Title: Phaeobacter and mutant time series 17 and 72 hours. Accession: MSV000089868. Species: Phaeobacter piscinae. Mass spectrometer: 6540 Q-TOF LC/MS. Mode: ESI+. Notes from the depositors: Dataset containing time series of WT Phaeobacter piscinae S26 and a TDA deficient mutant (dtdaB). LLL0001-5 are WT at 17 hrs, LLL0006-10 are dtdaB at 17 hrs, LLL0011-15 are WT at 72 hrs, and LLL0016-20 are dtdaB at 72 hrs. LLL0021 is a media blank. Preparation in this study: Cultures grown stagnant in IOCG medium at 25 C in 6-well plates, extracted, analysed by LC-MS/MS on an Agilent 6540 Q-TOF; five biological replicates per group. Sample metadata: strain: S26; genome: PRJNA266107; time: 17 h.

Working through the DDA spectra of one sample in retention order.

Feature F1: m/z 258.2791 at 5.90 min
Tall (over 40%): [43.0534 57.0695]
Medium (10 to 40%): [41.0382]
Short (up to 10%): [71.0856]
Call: Composition C16H36NO+; not identified further.
Annotated peaks: 41.0382 = C3H5+; 43.0534 = C3H7+; 57.0695 = C4H9+

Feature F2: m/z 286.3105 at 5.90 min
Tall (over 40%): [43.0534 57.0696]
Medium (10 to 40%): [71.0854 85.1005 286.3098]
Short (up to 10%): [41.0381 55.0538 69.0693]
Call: Composition C18H40NO+; not identified further.
Annotated peaks: 41.0381 = C3H5+; 43.0534 = C3H7+; 57.0696 = C4H9+; 71.0854 = C5H11+; 85.1005 = C6H13+; 286.3098 = C18H40NO+ precursor

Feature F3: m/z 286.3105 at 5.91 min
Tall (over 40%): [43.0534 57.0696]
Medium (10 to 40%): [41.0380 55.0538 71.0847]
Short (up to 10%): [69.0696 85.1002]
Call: Composition C18H40NO+; not identified further.
Annotated peaks: 41.0380 = C3H5+; 43.0534 = C3H7+; 55.0538 = C4H7+; 57.0696 = C4H9+; 71.0847 = C5H11+

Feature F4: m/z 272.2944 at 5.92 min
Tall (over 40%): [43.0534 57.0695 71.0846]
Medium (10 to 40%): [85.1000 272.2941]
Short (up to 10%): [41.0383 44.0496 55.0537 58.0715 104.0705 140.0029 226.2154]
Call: Composition C17H38NO+; not identified further.
Annotated peaks: 41.0383 = C3H5+; 43.0534 = C3H7+; 57.0695 = C4H9+; 71.0846 = C5H11+; 85.1000 = C6H13+ (C11H25NO lost); 272.2941 = C17H38NO+ precursor

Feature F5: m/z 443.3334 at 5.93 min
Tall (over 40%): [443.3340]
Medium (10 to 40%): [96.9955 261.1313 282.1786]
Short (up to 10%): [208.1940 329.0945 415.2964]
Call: Not annotated.
